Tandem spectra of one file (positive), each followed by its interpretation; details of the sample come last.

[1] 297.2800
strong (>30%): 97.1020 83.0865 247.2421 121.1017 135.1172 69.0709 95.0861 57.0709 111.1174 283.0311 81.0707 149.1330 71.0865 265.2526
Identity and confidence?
Ion formula C19H37O2+; adduct and structure open. Likely class: Fatty Acyls. Estimated probability 1.00. Observed at 6.1 min.
Annotated peaks: 149.1330: C11H17+ | 135.1172: C10H15+ | 121.1017: C9H13+ | 111.1174: C8H15+ | 97.1020: C7H13+ | 95.0861: C7H11+ | 83.0865: C6H11+ | 81.0707: C6H9+ | 71.0865: C5H11+ | 69.0709: C5H9+ | 57.0709: C4H9+

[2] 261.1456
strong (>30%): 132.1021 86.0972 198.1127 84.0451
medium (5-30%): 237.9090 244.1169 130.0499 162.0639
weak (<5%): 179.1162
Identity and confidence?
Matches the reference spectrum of gamma-Glutamylleucine. Formula C11H20N2O5, ion [M+H]+, structure CC(C)CC(N=C(O)CCC(N)C(=O)O)C(=O)O. Stereochemistry is not determined. Class: Organic acids and derivatives / Carboxylic acids and derivatives. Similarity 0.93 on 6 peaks. Observed at 6.1 min.
Annotated peaks: 198.1127: C10H16NO3+ | 132.1021: C6H14NO2+ | 130.0499: C5H8NO3+ | 86.0972: C5H12N+ | 84.0451: C4H6NO+

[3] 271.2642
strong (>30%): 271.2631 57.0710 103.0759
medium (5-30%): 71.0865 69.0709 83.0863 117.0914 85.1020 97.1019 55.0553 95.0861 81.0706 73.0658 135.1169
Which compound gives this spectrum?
Likely formula C17H34O2 ([M+H]+, ion C17H35O2+). Likely class: Fatty Acyls. Estimated probability 0.99. Observed at 6.1 min.
Annotated peaks: 271.2631: C17H35O2+ precursor | 135.1169: C10H15+ | 117.0914: C6H13O2+ | 103.0759: C5H11O2+ | 97.1019: C7H13+ | 95.0861: C7H11+ | 85.1020: C6H13+ | 83.0863: C6H11+ | 81.0706: C6H9+ | 73.0658: C4H9O+ | 71.0865: C5H11+ | 69.0709: C5H9+ | 57.0710: C4H9+ | 55.0553: C4H7+
Possible structures for C17H34O2 [M+H]+ (probability): Methyl hexadecanoate, CCCCCCCCCCCCCCCC(=O)OC, p=38% | something else, p=62%

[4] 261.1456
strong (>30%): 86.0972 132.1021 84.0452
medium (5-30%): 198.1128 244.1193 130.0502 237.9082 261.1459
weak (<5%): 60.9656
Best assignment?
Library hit: gamma-Glutamylleucine; C11H20N2O5; [M+H]+; CC(C)CC(N=C(O)CCC(N)C(=O)O)C(=O)O. Stereochemistry is not determined. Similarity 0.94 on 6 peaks. Observed at 6.1 min.
Annotated peaks: 261.1459: C11H21N2O5+ precursor | 244.1193: C11H18NO5+ | 198.1128: C10H16NO3+ | 132.1021: C6H14NO2+ | 130.0502: C5H8NO3+ | 86.0972: C5H12N+ | 84.0452: C4H6NO+

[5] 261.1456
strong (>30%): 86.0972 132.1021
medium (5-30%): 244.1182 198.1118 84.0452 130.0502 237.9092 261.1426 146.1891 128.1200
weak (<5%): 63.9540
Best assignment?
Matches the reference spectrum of gamma-Glutamylleucine. Formula C11H20N2O5, ion [M+H]+, structure CC(C)CC(N=C(O)CCC(N)C(=O)O)C(=O)O. Stereochemistry is not determined. Compound class: Carboxylic acids and derivatives. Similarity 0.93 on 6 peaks. Observed at 6.1 min.
Annotated peaks: 132.1021: C6H14NO2+ | 130.0502: C5H8NO3+ | 86.0972: C5H12N+ | 84.0452: C4H6NO+

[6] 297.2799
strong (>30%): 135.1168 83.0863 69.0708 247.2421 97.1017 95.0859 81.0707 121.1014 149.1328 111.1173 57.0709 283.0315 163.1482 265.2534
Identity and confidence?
Ion formula C19H37O2+; adduct and structure open. Likely class: Fatty Acyls. Estimated probability 1.00. Observed at 6.2 min.
Annotated peaks: 265.2534: C18H33O+ | 163.1482: C12H19+ | 149.1328: C11H17+ | 135.1168: C10H15+ | 121.1014: C9H13+ | 111.1173: C8H15+ | 97.1017: C7H13+ | 95.0859: C7H11+ | 83.0863: C6H11+ | 81.0707: C6H9+ | 69.0708: C5H9+ | 57.0709: C4H9+

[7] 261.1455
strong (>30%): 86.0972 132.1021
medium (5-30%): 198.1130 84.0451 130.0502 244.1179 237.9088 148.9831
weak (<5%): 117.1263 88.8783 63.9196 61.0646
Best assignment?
gamma-Glutamylleucine, C11H20N2O5, [M+H]+, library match (level 2). SMILES C(C(C)C)C(N=C(O)CCC(N)C(=O)O)C(=O)O A positional isomer or stereoisomer could give the same spectrum. Belongs to Carboxylic acids and derivatives. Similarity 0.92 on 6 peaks. Observed at 6.2 min.
Annotated peaks: 198.1130: C10H16NO3+ | 132.1021: C6H14NO2+ | 130.0502: C5H8NO3+ | 86.0972: C5H12N+ | 84.0451: C4H6NO+

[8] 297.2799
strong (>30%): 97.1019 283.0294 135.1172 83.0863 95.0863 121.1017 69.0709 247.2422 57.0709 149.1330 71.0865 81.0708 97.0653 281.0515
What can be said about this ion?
Ion formula C19H37O2+; adduct and structure open. Likely class: Fatty Acyls. Estimated probability 1.00. Observed at 6.2 min.
Annotated peaks: 149.1330: C11H17+ | 135.1172: C10H15+ | 121.1017: C9H13+ | 97.1019: C7H13+ | 97.0653: C6H9O+ | 95.0863: C7H11+ | 83.0863: C6H11+ | 81.0708: C6H9+ | 71.0865: C5H11+ | 69.0709: C5H9+ | 57.0709: C4H9+

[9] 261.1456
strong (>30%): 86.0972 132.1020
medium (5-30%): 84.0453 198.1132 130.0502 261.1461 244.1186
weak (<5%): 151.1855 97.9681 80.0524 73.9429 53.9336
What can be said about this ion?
gamma-Glutamylleucine, C11H20N2O5, [M+H]+, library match (level 2). SMILES CC(C)CC(N=C(O)CCC(N)C(=O)O)C(=O)O Stereochemistry is not determined. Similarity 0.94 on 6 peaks. Observed at 6.2 min.
Annotated peaks: 261.1461: C11H21N2O5+ precursor | 244.1186: C11H18NO5+ | 198.1132: C10H16NO3+ | 132.1020: C6H14NO2+ | 130.0502: C5H8NO3+ | 86.0972: C5H12N+ | 84.0453: C4H6NO+

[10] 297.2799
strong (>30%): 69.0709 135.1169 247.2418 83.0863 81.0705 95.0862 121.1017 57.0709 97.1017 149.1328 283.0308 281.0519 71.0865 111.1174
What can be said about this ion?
Ion formula C19H37O2+; adduct and structure open. Estimated probability 1.00. Observed at 6.2 min.
Annotated peaks: 149.1328: C11H17+ | 135.1169: C10H15+ | 121.1017: C9H13+ | 111.1174: C8H15+ | 97.1017: C7H13+ | 95.0862: C7H11+ | 83.0863: C6H11+ | 81.0705: C6H9+ | 71.0865: C5H11+ | 69.0709: C5H9+ | 57.0709: C4H9+

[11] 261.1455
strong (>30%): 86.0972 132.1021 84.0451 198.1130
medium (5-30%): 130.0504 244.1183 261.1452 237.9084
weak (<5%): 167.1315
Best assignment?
Putatively gamma-Glutamylleucine (C11H20N2O5, [M+H]+): CC(C)CC(N=C(O)CCC(N)C(=O)O)C(=O)O Isomers are not excluded. Class: Carboxylic acids and derivatives. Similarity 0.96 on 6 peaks. Observed at 6.2 min.
Annotated peaks: 261.1452: C11H21N2O5+ precursor | 198.1130: C10H16NO3+ | 132.1021: C6H14NO2+ | 130.0504: C5H8NO3+ | 86.0972: C5H12N+ | 84.0451: C4H6NO+

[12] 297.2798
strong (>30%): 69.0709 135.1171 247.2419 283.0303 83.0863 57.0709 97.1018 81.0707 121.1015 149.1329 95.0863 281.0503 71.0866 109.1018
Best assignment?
Ion formula C19H37O2+; adduct and structure open. Likely class: Fatty Acyls. Estimated probability 1.00. Observed at 6.2 min.
Annotated peaks: 149.1329: C11H17+ | 135.1171: C10H15+ | 121.1015: C9H13+ | 109.1018: C8H13+ | 97.1018: C7H13+ | 95.0863: C7H11+ | 83.0863: C6H11+ | 81.0707: C6H9+ | 71.0866: C5H11+ | 69.0709: C5H9+ | 57.0709: C4H9+

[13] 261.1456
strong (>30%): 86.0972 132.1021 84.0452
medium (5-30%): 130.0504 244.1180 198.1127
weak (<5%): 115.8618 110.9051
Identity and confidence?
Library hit: gamma-Glutamylleucine; C11H20N2O5; [M+H]+; OC(=O)C(CC(C)C)N=C(O)CCC(N)C(=O)O. No standard was run, so an isomer is possible. Belongs to Organic acids and derivatives / Carboxylic acids and derivatives. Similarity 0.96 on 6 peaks. Observed at 6.2 min.
Annotated peaks: 198.1127: C10H16NO3+ | 132.1021: C6H14NO2+ | 130.0504: C5H8NO3+ | 86.0972: C5H12N+ | 84.0452: C4H6NO+

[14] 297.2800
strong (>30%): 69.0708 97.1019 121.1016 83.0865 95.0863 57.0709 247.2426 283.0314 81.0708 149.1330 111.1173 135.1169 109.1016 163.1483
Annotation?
Ion formula C19H37O2+; adduct and structure open. Likely class: Fatty Acyls. Estimated probability 1.00. Observed at 6.3 min.
Annotated peaks: 247.2426: C18H31+ | 163.1483: C12H19+ | 149.1330: C11H17+ | 135.1169: C10H15+ | 121.1016: C9H13+ | 111.1173: C8H15+ | 109.1016: C8H13+ | 97.1019: C7H13+ | 95.0863: C7H11+ | 83.0865: C6H11+ | 81.0708: C6H9+ | 69.0708: C5H9+ | 57.0709: C4H9+

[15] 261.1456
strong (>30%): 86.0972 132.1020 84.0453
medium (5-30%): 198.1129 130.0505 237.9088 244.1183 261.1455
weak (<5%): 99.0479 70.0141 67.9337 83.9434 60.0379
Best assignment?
[M+H]+ of gamma-Glutamylleucine (C11H20N2O5); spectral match. CC(C)CC(N=C(O)CCC(N)C(=O)O)C(=O)O A positional isomer or stereoisomer could give the same spectrum. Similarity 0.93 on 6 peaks. Observed at 6.3 min.
Annotated peaks: 261.1455: C11H21N2O5+ precursor | 198.1129: C10H16NO3+ | 132.1020: C6H14NO2+ | 130.0505: C5H8NO3+ | 86.0972: C5H12N+ | 84.0453: C4H6NO+

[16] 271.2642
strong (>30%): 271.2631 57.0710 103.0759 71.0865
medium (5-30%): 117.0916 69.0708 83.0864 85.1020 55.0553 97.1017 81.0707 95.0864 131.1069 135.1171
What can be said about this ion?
Likely formula C17H34O2 ([M+H]+, ion C17H35O2+). Likely class: Fatty Acyls. Estimated probability 0.99. Observed at 6.3 min.
Annotated peaks: 271.2631: C17H35O2+ precursor | 135.1171: C10H15+ | 131.1069: C7H15O2+ | 117.0916: C6H13O2+ | 103.0759: C5H11O2+ | 97.1017: C7H13+ | 95.0864: C7H11+ | 85.1020: C6H13+ | 83.0864: C6H11+ | 81.0707: C6H9+ | 71.0865: C5H11+ | 69.0708: C5H9+ | 57.0710: C4H9+ | 55.0553: C4H7+
Possible structures for C17H34O2 [M+H]+ (probability): Methyl hexadecanoate, CCCCCCCCCCCCCCCC(=O)OC, p=38% | something else, p=62%

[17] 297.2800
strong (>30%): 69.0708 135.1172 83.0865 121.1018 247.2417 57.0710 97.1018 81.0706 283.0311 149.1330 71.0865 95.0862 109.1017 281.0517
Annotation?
Ion formula C19H37O2+; adduct and structure open. Estimated probability 1.00. Observed at 6.3 min.
Annotated peaks: 149.1330: C11H17+ | 135.1172: C10H15+ | 121.1018: C9H13+ | 109.1017: C8H13+ | 97.1018: C7H13+ | 95.0862: C7H11+ | 83.0865: C6H11+ | 81.0706: C6H9+ | 71.0865: C5H11+ | 69.0708: C5H9+ | 57.0710: C4H9+

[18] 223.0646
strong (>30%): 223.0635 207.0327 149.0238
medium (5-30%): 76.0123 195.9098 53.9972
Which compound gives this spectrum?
Unknown. Observed at 6.3 min.

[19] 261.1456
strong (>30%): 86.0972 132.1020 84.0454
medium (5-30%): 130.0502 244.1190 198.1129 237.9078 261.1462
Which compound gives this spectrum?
Neutral formula C11H20N2O5 ([M+H]+); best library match gamma-Glutamylleucine, SMILES CC(C)CC(N=C(O)CCC(N)C(=O)O)C(=O)O. Isomers are not excluded. (Carboxylic acids and derivatives). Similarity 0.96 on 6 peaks. Observed at 6.3 min.
Annotated peaks: 261.1462: C11H21N2O5+ precursor | 244.1190: C11H18NO5+ | 198.1129: C10H16NO3+ | 132.1020: C6H14NO2+ | 130.0502: C5H8NO3+ | 86.0972: C5H12N+ | 84.0454: C4H6NO+

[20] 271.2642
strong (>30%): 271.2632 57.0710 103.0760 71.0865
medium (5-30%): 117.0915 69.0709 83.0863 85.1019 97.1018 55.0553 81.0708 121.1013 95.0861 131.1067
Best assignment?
Likely formula C17H34O2 ([M+H]+, ion C17H35O2+). Likely class: Fatty Acyls. Estimated probability 0.99. Observed at 6.3 min.
Annotated peaks: 271.2632: C17H35O2+ precursor | 131.1067: C7H15O2+ | 121.1013: C9H13+ | 117.0915: C6H13O2+ | 103.0760: C5H11O2+ | 97.1018: C7H13+ | 95.0861: C7H11+ | 85.1019: C6H13+ | 83.0863: C6H11+ | 81.0708: C6H9+ | 71.0865: C5H11+ | 69.0709: C5H9+ | 57.0710: C4H9+ | 55.0553: C4H7+
Possible structures for C17H34O2 [M+H]+ (probability): Methyl hexadecanoate, CCCCCCCCCCCCCCCC(=O)OC, p=38% | something else, p=62%

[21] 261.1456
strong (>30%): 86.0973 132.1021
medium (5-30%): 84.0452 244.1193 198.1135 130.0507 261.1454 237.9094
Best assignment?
[M+H]+ of gamma-Glutamylleucine (C11H20N2O5); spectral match. CC(C)CC(N=C(O)CCC(N)C(=O)O)C(=O)O No standard was run, so an isomer is possible. Class: Organic acids and derivatives / Carboxylic acids and derivatives. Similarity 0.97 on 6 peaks. Observed at 6.3 min.
Annotated peaks: 261.1454: C11H21N2O5+ precursor | 244.1193: C11H18NO5+ | 198.1135: C10H16NO3+ | 132.1021: C6H14NO2+ | 130.0507: C5H8NO3+ | 86.0973: C5H12N+ | 84.0452: C4H6NO+

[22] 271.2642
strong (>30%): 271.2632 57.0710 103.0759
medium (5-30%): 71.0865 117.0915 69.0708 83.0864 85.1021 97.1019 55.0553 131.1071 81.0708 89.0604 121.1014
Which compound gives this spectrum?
Likely formula C17H34O2 ([M+H]+, ion C17H35O2+). Likely class: Fatty Acyls. Estimated probability 0.99. Observed at 6.3 min.
Annotated peaks: 271.2632: C17H35O2+ precursor | 131.1071: C7H15O2+ | 121.1014: C9H13+ | 117.0915: C6H13O2+ | 103.0759: C5H11O2+ | 97.1019: C7H13+ | 85.1021: C6H13+ | 83.0864: C6H11+ | 81.0708: C6H9+ | 71.0865: C5H11+ | 69.0708: C5H9+ | 57.0710: C4H9+ | 55.0553: C4H7+
Possible structures for C17H34O2 [M+H]+ (probability): Methyl hexadecanoate, CCCCCCCCCCCCCCCC(=O)OC, p=38% | something else, p=62%

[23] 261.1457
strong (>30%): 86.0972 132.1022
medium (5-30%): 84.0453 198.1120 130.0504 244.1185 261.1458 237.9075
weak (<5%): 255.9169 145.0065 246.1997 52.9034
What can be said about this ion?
Putatively gamma-Glutamylleucine (C11H20N2O5, [M+H]+): CC(C)CC(N=C(O)CCC(N)C(=O)O)C(=O)O Regioisomers cannot be ruled out by MS2. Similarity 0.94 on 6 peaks. Observed at 6.3 min.
Annotated peaks: 261.1458: C11H21N2O5+ precursor | 244.1185: C11H18NO5+ | 132.1022: C6H14NO2+ | 130.0504: C5H8NO3+ | 86.0972: C5H12N+ | 84.0453: C4H6NO+

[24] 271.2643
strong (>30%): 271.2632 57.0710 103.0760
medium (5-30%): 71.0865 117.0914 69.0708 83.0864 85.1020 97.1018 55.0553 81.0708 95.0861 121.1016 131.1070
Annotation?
Likely formula C17H34O2 ([M+H]+, ion C17H35O2+). Likely class: Fatty Acyls. Estimated probability 0.99. Observed at 6.4 min.
Annotated peaks: 271.2632: C17H35O2+ precursor | 131.1070: C7H15O2+ | 121.1016: C9H13+ | 117.0914: C6H13O2+ | 103.0760: C5H11O2+ | 97.1018: C7H13+ | 95.0861: C7H11+ | 85.1020: C6H13+ | 83.0864: C6H11+ | 81.0708: C6H9+ | 71.0865: C5H11+ | 69.0708: C5H9+ | 57.0710: C4H9+ | 55.0553: C4H7+
Possible structures for C17H34O2 [M+H]+ (probability): Methyl hexadecanoate, CCCCCCCCCCCCCCCC(=O)OC, p=38% | something else, p=62%

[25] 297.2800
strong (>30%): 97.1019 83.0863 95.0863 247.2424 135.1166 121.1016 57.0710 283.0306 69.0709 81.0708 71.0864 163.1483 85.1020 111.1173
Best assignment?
Ion formula C19H37O2+; adduct and structure open. Likely class: Fatty Acyls. Estimated probability 1.00. Observed at 6.4 min.
Annotated peaks: 163.1483: C12H19+ | 135.1166: C10H15+ | 121.1016: C9H13+ | 111.1173: C8H15+ | 97.1019: C7H13+ | 95.0863: C7H11+ | 85.1020: C6H13+ | 83.0863: C6H11+ | 81.0708: C6H9+ | 71.0864: C5H11+ | 69.0709: C5H9+ | 57.0710: C4H9+

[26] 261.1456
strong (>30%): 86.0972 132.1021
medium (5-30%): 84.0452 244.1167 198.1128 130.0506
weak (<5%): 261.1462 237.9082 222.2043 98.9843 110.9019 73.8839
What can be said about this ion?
gamma-Glutamylleucine, C11H20N2O5, [M+H]+, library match (level 2). SMILES CC(C)CC(N=C(O)CCC(N)C(=O)O)C(=O)O Regioisomers cannot be ruled out by MS2. (Organic acids and derivatives > Carboxylic acids and derivatives). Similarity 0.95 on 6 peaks. Observed at 6.4 min.
Annotated peaks: 261.1462: C11H21N2O5+ precursor | 198.1128: C10H16NO3+ | 132.1021: C6H14NO2+ | 130.0506: C5H8NO3+ | 86.0972: C5H12N+ | 84.0452: C4H6NO+

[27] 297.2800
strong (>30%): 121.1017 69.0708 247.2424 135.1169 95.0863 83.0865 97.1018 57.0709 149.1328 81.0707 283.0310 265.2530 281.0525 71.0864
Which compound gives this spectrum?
Ion formula C19H37O2+; adduct and structure open. Likely class: Fatty Acyls. Estimated probability 1.00. Observed at 6.4 min.
Annotated peaks: 149.1328: C11H17+ | 135.1169: C10H15+ | 121.1017: C9H13+ | 97.1018: C7H13+ | 95.0863: C7H11+ | 83.0865: C6H11+ | 81.0707: C6H9+ | 71.0864: C5H11+ | 69.0708: C5H9+ | 57.0709: C4H9+

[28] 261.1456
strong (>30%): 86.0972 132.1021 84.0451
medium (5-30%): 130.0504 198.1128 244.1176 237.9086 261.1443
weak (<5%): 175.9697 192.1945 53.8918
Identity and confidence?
[M+H]+, C11H20N2O5, CC(C)CC(N=C(O)CCC(N)C(=O)O)C(=O)O, gamma-Glutamylleucine [level 2] No standard was run, so an isomer is possible. (Organic acids and derivatives > Carboxylic acids and derivatives). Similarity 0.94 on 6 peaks. Observed at 6.4 min.
Annotated peaks: 261.1443: C11H21N2O5+ precursor | 198.1128: C10H16NO3+ | 132.1021: C6H14NO2+ | 130.0504: C5H8NO3+ | 86.0972: C5H12N+ | 84.0451: C4H6NO+

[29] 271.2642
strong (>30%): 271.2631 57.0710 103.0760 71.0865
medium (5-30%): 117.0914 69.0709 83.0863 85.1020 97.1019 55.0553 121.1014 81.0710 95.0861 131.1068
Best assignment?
Likely formula C17H34O2 ([M+H]+, ion C17H35O2+). Likely class: Fatty Acyls. Estimated probability 0.99. Observed at 6.4 min.
Annotated peaks: 271.2631: C17H35O2+ precursor | 131.1068: C7H15O2+ | 121.1014: C9H13+ | 117.0914: C6H13O2+ | 103.0760: C5H11O2+ | 97.1019: C7H13+ | 95.0861: C7H11+ | 85.1020: C6H13+ | 83.0863: C6H11+ | 81.0710: C6H9+ | 71.0865: C5H11+ | 69.0709: C5H9+ | 57.0710: C4H9+ | 55.0553: C4H7+
Possible structures for C17H34O2 [M+H]+ (probability): Methyl hexadecanoate, CCCCCCCCCCCCCCCC(=O)OC, p=38% | something else, p=62%

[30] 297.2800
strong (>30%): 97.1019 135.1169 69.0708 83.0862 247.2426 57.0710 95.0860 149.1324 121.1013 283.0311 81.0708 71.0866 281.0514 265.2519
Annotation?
Ion formula C19H37O2+; adduct and structure open. Likely class: Fatty Acyls. Estimated probability 1.00. Observed at 6.4 min.
Annotated peaks: 247.2426: C18H31+ | 149.1324: C11H17+ | 135.1169: C10H15+ | 121.1013: C9H13+ | 97.1019: C7H13+ | 95.0860: C7H11+ | 83.0862: C6H11+ | 81.0708: C6H9+ | 71.0866: C5H11+ | 69.0708: C5H9+ | 57.0710: C4H9+

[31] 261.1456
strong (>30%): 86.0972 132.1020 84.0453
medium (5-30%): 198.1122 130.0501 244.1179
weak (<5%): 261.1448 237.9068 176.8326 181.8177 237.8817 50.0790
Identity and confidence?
C11H20N2O5, seen as [M+H]+. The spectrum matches gamma-Glutamylleucine, C(=O)(O)C(N)CCC(O)=NC(CC(C)C)C(=O)O (MSI level 2). No standard was run, so an isomer is possible. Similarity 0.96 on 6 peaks. Observed at 6.4 min.
Annotated peaks: 261.1448: C11H21N2O5+ precursor | 132.1020: C6H14NO2+ | 130.0501: C5H8NO3+ | 86.0972: C5H12N+ | 84.0453: C4H6NO+

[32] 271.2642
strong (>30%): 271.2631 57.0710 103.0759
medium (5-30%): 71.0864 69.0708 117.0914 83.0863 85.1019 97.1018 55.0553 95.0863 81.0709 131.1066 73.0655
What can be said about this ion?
Likely formula C17H34O2 ([M+H]+, ion C17H35O2+). Likely class: Fatty Acyls. Estimated probability 0.99. Observed at 6.4 min.
Annotated peaks: 271.2631: C17H35O2+ precursor | 131.1066: C7H15O2+ | 117.0914: C6H13O2+ | 103.0759: C5H11O2+ | 97.1018: C7H13+ | 95.0863: C7H11+ | 85.1019: C6H13+ | 83.0863: C6H11+ | 81.0709: C6H9+ | 73.0655: C4H9O+ | 71.0864: C5H11+ | 69.0708: C5H9+ | 57.0710: C4H9+ | 55.0553: C4H7+
Possible structures for C17H34O2 [M+H]+ (probability): Methyl hexadecanoate, CCCCCCCCCCCCCCCC(=O)OC, p=38% | something else, p=62%

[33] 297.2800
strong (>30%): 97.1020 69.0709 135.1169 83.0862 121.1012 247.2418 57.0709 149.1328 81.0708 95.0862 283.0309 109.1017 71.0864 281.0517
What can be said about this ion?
Ion formula C19H37O2+; adduct and structure open. Likely class: Fatty Acyls. Estimated probability 1.00. Observed at 6.4 min.
Annotated peaks: 149.1328: C11H17+ | 135.1169: C10H15+ | 121.1012: C9H13+ | 109.1017: C8H13+ | 97.1020: C7H13+ | 95.0862: C7H11+ | 83.0862: C6H11+ | 81.0708: C6H9+ | 71.0864: C5H11+ | 69.0709: C5H9+ | 57.0709: C4H9+

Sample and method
Organism: Streptomyces coelicolor
Mass spectrometer: Diones UltiMate 3000
Study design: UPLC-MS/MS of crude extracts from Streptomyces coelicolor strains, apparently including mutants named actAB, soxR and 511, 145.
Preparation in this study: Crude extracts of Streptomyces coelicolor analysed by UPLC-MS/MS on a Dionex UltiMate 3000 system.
Title: Streptomyces data August 2019
Accession: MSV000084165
